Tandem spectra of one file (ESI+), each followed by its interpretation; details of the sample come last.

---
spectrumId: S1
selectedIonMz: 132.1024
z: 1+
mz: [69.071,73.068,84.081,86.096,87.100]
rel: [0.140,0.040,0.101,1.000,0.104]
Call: Likely formula C6H13NO2 ([M+H]+, ion C6H14NO2+). Confidence 0.98. RT 0.4 min.
Candidates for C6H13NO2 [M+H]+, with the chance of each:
  Leucine, CC(C)CC(N)C(=O)O, p=21%
  Isoleucine, CCC(C)C(N)C(=O)O, p=7%
  N-Methylvaline, CNC(C(=O)O)C(C)C, p=4%
  other, p=68%

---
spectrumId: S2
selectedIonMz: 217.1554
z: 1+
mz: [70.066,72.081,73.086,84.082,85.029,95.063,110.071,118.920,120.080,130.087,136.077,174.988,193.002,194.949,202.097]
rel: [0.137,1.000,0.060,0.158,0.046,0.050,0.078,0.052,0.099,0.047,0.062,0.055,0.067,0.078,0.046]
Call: Fragment formulas: 136.077 C8H10NO+, 84.082 C5H10N+, 72.081 C4H10N+, 70.066 C4H8N+. Likely formula C10H20N2O3 ([M+H]+, ion C10H21N2O3+). Confidence 0.94. RT 0.7 min.

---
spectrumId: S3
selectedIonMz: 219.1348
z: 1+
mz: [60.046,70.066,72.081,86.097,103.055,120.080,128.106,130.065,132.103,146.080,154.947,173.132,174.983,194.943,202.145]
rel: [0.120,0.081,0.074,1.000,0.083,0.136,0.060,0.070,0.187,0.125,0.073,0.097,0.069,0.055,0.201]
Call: Fragments: 132.103 C6H14NO2+, 130.065 C9H8N+, 103.055 C8H7+, 86.097 C5H12N+, 72.081 C4H10N+, 70.066 C4H8N+. Likely formula C9H18N2O4 ([M+H]+, ion C9H19N2O4+). Likely class: Carboxylic acids and derivatives. Confidence 0.95. RT 1.0 min.
Candidates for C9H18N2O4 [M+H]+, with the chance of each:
  Serylleucine, CC(C)CC(NC(=O)C(N)CO)C(=O)O, p=30%
  Ser-Ile, CCC(C)C(NC(=O)C(N)CO)C(=O)O, p=6%
  other, p=64%

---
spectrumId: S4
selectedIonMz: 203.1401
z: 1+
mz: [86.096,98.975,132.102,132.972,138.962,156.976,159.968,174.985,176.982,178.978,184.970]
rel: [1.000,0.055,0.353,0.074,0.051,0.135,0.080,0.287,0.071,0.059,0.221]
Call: Assigned ions: 132.102 C6H14NO2+, 86.096 C5H12N+. Likely formula C9H18N2O3 ([M+H]+, ion C9H19N2O3+). Confidence 0.92. RT 1.2 min.
Candidates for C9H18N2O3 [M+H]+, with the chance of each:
  Ala-Ile, CCC(C)C(NC(=O)C(C)N)C(=O)O, p=32%
  Leu-ala, CC(C)CC(N)C(=O)NC(C)C(=O)O, p=7%
  Ala-Leu, CC(C)CC(NC(=O)C(C)N)C(=O)O, p=6%
  other, p=55%

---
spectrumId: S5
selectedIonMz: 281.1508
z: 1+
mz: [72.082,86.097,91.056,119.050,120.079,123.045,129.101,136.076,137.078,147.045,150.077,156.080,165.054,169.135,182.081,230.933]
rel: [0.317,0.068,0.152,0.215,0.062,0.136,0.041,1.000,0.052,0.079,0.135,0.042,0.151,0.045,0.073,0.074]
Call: Fragments: 136.076 C8H10NO+, 119.050 C8H7O+, 72.082 C4H10N+. Likely formula C14H20N2O4 ([M+H]+, ion C14H21N2O4+). Likely class: Carboxylic acids and derivatives. Confidence 0.98. RT 1.4 min.
Candidates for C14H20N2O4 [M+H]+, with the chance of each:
  CCCC(N)C(=O)NC(Cc1ccc(O)cc1)C(=O)O, p=11%
  Tyrosyl-Valine, CC(C)C(NC(=O)C(N)Cc1ccc(O)cc1)C(=O)O, p=5%
  CCC(CN)C(=O)NC(Cc1ccc(O)cc1)C(=O)O, p=3%
  other, p=81%

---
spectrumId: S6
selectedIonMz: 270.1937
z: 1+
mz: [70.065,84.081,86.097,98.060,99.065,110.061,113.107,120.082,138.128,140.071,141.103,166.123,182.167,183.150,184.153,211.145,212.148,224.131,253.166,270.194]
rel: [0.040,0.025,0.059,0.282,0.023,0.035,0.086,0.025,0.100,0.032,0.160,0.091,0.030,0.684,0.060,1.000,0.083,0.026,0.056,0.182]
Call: Fragment formulas: 211.145 C11H19N2O2+, 183.150 C10H19N2O+, 141.103 C7H13N2O+, 98.060 C5H8NO+. Likely formula C12H23N5O2 ([M+H]+, ion C12H24N5O2+). Confidence 0.98. RT 2.5 min.
Candidates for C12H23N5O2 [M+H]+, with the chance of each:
  cyclo(L-Leu-Arg), CC(C)CC1NC(=O)C(CCCNC(=N)N)NC1=O, p=44%
  CCC(C)C1NC(=O)C(CCCNC(=N)N)NC1=O (in silico), p=7%
  other, p=49%

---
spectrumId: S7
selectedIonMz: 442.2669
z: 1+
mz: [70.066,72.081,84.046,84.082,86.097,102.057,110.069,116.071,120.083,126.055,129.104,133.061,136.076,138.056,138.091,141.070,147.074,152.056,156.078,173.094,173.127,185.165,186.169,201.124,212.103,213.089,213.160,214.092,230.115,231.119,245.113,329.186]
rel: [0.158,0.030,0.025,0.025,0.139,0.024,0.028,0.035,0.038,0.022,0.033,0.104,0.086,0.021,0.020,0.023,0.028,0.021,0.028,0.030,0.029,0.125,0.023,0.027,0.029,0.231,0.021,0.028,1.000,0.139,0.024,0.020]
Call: Main product ions: 230.115 C9H16N3O4+, 213.089 C9H13N2O4+, 136.076 C8H10NO+, 133.061 C4H9N2O3+, 86.097 C5H12N+, 70.066 C4H8N+. Likely formula C20H35N5O6 ([M+H]+, ion C20H36N5O6+). Confidence 0.94. RT 2.7 min.
Candidates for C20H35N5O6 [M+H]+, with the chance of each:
  CC(C)CC(N)C(=O)NC(C(=O)N1CCCC1C(=O)NC(CC(N)=O)C(=O)O)C(C)C (in silico), p=7%
  CCC(C)C(N)C(=O)NC(C(=O)N1CCCC1C(=O)NC(CC(N)=O)C(=O)O)C(C)C (in silico), p=4%
  other, p=89%

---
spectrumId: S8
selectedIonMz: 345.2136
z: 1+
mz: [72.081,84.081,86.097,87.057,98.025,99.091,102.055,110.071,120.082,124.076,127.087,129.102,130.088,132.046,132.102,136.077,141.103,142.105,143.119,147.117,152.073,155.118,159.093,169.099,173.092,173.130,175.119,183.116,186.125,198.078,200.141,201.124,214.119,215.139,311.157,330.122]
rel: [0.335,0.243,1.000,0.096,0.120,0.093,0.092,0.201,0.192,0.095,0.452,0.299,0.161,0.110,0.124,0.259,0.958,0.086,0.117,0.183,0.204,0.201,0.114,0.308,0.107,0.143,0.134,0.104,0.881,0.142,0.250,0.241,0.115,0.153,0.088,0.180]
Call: Fragments: 186.125 C8H16N3O2+, 169.099 C8H13N2O2+, 141.103 C7H13N2O+, 127.087 C6H11N2O+, 86.097 C5H12N+, 72.081 C4H10N+. Likely formula C15H28N4O5 ([M+H]+, ion C15H29N4O5+). Confidence 0.96. RT 3.0 min.
Candidates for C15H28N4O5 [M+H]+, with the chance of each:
  Asn-Val-Leu, CC(C)CC(NC(=O)C(NC(=O)C(N)CC(N)=O)C(C)C)C(=O)O, p=19%
  Asn-Val-Ile, CCC(C)C(NC(=O)C(NC(=O)C(N)CC(N)=O)C(C)C)C(=O)O, p=5%
  other, p=76%

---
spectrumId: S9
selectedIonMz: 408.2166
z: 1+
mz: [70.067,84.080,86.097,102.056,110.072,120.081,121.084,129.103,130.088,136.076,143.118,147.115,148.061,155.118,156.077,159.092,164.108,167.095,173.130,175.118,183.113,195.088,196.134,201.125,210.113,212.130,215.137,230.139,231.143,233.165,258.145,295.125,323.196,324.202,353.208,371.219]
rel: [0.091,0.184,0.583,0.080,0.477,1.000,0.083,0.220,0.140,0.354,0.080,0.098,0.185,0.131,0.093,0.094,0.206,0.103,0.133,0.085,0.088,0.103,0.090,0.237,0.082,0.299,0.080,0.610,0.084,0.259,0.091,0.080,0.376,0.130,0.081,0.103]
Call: Fragment formulas: 230.139 C11H20NO4+, 120.081 C8H10N+, 86.097 C5H12N+. Likely formula C20H29N3O6 ([M+H]+, ion C20H30N3O6+). Confidence 0.98. RT 3.1 min.
Candidates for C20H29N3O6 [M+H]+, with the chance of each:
  Leu-Phe-Glu, CC(C)CC(N)C(=O)NC(Cc1ccccc1)C(=O)NC(CCC(=O)O)C(=O)O, p=7%
  Phe-Leu-Glu, CC(C)CC(NC(=O)C(N)Cc1ccccc1)C(=O)NC(CCC(=O)O)C(=O)O, p=7%
  other, p=86%

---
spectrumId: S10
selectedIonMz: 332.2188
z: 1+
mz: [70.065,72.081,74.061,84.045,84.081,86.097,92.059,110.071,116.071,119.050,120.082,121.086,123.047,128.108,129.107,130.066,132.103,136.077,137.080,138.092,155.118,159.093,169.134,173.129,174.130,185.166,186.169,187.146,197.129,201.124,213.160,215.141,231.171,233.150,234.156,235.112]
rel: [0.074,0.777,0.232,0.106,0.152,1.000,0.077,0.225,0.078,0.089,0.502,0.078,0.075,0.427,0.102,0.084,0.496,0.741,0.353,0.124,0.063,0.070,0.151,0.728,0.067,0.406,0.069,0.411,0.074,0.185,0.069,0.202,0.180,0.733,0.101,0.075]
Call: Main product ions: 233.150 C10H21N2O4+, 136.077 C8H10NO+, 86.097 C5H12N+, 72.081 C4H10N+. Likely formula C15H29N3O5 ([M+H]+, ion C15H30N3O5+). Confidence 0.97. RT 3.2 min.

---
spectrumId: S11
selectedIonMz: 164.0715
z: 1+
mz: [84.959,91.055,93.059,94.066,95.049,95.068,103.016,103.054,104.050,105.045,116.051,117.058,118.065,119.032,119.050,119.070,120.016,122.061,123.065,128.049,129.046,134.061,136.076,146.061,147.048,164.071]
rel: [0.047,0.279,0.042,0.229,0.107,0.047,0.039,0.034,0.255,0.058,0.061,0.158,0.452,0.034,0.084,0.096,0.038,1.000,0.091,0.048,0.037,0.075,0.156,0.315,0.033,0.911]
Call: Fragment formulas: 146.061 C9H8NO+, 122.061 C7H8NO+, 118.065 C8H8N+. Likely formula C9H9NO2 ([M+H]+, ion C9H10NO2+). Confidence 0.97. RT 3.3 min.
Candidates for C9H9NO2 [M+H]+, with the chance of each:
  O=C1CCc2cccc(O)c2N1, p=25%
  5-hydroxy-3,4-dihydro-2(1h)-quinolinone, O=C1CCc2c(O)cccc2N1, p=11%
  O=C1CCc2cc(O)ccc2N1, p=6%
  other, p=58%

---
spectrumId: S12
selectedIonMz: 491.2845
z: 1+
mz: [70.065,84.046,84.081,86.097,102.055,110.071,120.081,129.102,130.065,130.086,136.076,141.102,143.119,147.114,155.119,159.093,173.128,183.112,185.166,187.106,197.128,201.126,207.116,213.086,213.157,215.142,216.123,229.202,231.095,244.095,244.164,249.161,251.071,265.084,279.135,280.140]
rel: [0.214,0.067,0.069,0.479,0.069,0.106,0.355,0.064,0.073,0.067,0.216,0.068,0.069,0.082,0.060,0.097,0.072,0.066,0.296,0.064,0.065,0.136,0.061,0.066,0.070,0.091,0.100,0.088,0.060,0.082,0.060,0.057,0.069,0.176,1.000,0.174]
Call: Peaks explained: 279.135 C14H19N2O4+, 86.097 C5H12N+. Likely formula C25H38N4O6 ([M+H]+, ion C25H39N4O6+). Confidence 0.96. RT 3.4 min.

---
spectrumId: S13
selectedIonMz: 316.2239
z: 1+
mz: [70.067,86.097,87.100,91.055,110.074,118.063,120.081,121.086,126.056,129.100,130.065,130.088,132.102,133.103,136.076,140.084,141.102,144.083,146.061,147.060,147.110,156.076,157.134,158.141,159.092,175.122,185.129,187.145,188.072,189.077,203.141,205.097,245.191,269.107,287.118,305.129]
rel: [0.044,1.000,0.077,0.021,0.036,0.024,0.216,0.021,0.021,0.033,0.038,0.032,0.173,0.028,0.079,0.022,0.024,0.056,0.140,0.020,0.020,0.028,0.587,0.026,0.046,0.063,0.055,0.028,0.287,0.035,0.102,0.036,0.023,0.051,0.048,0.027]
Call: Assigned ions: 157.134 C8H17N2O+, 120.081 C8H10N+, 86.097 C5H12N+. Likely formula C15H29N3O4 ([M+H]+, ion C15H30N3O4+). Confidence 0.95. RT 3.4 min.
Candidates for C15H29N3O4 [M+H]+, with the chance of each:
  Leu-Ala-Leu, CC(C)CC(N)C(=O)NC(C)C(=O)NC(CC(C)C)C(=O)O, p=13%
  Leu-Ala-Ile, CCC(C)C(NC(=O)C(C)NC(=O)C(N)CC(C)C)C(=O)O, p=4%
  Ile-Ala-Leu, CCC(C)C(N)C(=O)NC(C)C(=O)NC(CC(C)C)C(=O)O, p=4%
  Ile-Ala-Ile, CCC(C)C(N)C(=O)NC(C)C(=O)NC(C(=O)O)C(C)CC, p=3%
  other, p=76%

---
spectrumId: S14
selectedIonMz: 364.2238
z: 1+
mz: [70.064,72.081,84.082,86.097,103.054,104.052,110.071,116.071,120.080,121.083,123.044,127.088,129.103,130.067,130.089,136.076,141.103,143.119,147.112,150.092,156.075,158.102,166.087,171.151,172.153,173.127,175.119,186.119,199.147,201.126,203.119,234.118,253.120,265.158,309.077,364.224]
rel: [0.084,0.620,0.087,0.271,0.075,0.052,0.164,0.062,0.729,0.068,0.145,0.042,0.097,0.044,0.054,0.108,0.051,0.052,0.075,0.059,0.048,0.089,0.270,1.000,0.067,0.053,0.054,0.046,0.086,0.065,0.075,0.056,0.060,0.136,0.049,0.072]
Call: Main product ions: 171.151 C9H19N2O+, 166.087 C9H12NO2+, 123.044 C7H7O2+, 110.071 C5H8N3+, 86.097 C5H12N+, 72.081 C4H10N+. Likely formula C19H29N3O4 ([M+H]+, ion C19H30N3O4+). Confidence 0.98. RT 3.5 min.
Candidates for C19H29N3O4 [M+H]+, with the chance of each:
  Val-Val-Phe, CC(C)C(N)C(=O)NC(C(=O)NC(Cc1ccccc1)C(=O)O)C(C)C, p=29%
  other, p=71%

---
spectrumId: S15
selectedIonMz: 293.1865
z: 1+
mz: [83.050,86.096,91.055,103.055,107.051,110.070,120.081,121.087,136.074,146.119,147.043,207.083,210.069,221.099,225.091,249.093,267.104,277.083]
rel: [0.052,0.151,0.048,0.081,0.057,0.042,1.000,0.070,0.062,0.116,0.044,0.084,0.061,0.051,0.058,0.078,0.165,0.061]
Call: Assigned ions: 146.119 C7H16NO2+, 120.081 C8H10N+, 103.055 C8H7+, 91.055 C7H7+, 83.050 C5H7O+. Likely formula C16H24N2O3 ([M+H]+, ion C16H25N2O3+). Likely class: Carboxylic acids and derivatives. Confidence 0.98. RT 4.0 min.
Candidates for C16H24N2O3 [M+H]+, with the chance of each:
  COC(=O)C(CC(C)C)NC(=O)C(N)Cc1ccccc1, p=11%
  COC(=O)C(Cc1ccccc1)NC(=O)C(N)CC(C)C, p=5%
  other, p=84%

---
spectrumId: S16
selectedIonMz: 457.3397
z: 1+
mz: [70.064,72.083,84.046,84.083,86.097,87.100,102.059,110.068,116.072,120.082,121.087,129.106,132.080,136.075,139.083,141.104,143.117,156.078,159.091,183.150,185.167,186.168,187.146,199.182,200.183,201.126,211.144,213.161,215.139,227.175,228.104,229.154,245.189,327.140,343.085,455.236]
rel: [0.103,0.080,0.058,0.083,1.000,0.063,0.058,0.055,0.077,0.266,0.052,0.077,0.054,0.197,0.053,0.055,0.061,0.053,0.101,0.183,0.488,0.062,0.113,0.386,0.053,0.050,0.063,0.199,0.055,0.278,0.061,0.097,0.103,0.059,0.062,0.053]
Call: Peaks explained: 185.167 C10H21N2O+, 86.097 C5H12N+. Likely formula C23H44N4O5 ([M+H]+, ion C23H45N4O5+). Confidence 0.94. RT 4.0 min.

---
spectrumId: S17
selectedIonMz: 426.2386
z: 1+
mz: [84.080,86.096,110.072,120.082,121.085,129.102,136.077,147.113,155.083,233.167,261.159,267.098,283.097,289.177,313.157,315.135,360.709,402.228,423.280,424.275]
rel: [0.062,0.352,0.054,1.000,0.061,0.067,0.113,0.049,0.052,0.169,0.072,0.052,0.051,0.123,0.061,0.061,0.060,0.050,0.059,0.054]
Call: Fragment formulas: 120.082 C8H10N+, 86.096 C5H12N+. Likely formula C24H31N3O4 ([M+H]+, ion C24H32N3O4+). Confidence 0.95. RT 4.1 min.
Candidates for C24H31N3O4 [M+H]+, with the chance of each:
  Phe-Leu-Phe, CC(C)CC(NC(=O)C(N)Cc1ccccc1)C(=O)NC(Cc1ccccc1)C(=O)O, p=25%
  Leu-Phe-Phe, CC(C)CC(N)C(=O)NC(Cc1ccccc1)C(=O)NC(Cc1ccccc1)C(=O)O, p=17%
  Phe-Ile-Phe, CCC(C)C(NC(=O)C(N)Cc1ccccc1)C(=O)NC(Cc1ccccc1)C(=O)O, p=6%
  Phe-Phe-Leu, CC(C)CC(NC(=O)C(Cc1ccccc1)NC(=O)C(N)Cc1ccccc1)C(=O)O, p=5%
  other, p=47%

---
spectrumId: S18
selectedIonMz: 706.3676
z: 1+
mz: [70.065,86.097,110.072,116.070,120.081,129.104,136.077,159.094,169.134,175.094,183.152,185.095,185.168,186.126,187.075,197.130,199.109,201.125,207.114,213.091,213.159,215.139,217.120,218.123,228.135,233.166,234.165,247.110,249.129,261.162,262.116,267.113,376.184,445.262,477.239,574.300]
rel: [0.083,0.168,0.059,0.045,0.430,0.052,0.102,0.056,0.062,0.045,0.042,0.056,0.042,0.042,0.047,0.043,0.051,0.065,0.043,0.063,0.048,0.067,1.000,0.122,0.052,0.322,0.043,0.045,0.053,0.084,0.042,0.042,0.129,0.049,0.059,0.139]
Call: Fragments: 233.166 C14H21N2O+, 217.120 C9H17N2O4+, 120.081 C8H10N+, 86.097 C5H12N+. Formula C43H48FN3O5 ([M+H]+), rings plus double bonds: 21. No structure assigned. RT 4.2 min.

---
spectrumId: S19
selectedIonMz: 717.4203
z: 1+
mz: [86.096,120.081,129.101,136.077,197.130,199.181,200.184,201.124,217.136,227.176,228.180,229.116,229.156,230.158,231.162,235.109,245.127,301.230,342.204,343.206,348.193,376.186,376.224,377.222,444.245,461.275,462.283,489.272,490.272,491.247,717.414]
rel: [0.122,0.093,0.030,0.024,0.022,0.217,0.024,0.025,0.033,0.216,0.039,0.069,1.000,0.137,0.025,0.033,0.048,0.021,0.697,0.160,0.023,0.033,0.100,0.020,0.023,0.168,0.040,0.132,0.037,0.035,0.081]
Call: Peaks explained: 342.204 C16H28N3O5+, 229.156 C11H21N2O3+, 199.181 C11H23N2O+. Likely formula C36H56N6O9 ([M+H]+, ion C36H57N6O9+). Confidence 0.95. RT 4.5 min.

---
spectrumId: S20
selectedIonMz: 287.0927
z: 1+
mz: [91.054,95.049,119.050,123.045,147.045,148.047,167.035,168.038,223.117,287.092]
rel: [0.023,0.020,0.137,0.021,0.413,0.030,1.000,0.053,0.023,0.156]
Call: Level 2: Sakuranetin | C16H14O5 | [M+H]+ | COc1cc(O)c2c(c1)OC(c1ccc(O)cc1)CC2=O. RT 5.5 min.

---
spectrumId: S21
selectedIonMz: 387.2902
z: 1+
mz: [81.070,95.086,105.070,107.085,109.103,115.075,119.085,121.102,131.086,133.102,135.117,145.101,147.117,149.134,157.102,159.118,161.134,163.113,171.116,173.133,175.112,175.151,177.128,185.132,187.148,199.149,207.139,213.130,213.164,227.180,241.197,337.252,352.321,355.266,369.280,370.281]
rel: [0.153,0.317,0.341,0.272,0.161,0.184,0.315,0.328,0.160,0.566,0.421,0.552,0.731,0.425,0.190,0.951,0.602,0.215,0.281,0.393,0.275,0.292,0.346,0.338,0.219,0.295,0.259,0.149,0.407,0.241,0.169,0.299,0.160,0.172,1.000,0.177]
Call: Peaks explained: 369.280 C25H37O2+, 159.118 C12H15+, 147.117 C11H15+. Composition C25H39O3+; not identified further. Confidence 1.00. RT 5.8 min.

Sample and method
Organism or sample type: Mus musculus
Mass spectrometer: maXis
Study design: Mouse samples analysed by C18 reversed-phase LC-MS/MS in 96-well plate format as part of a SEED project.
Preparation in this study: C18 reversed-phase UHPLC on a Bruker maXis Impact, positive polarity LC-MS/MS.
Method: C18 reversed-phase UHPLC, positive mode, maXis Impact
Project: SEED - select analysis files
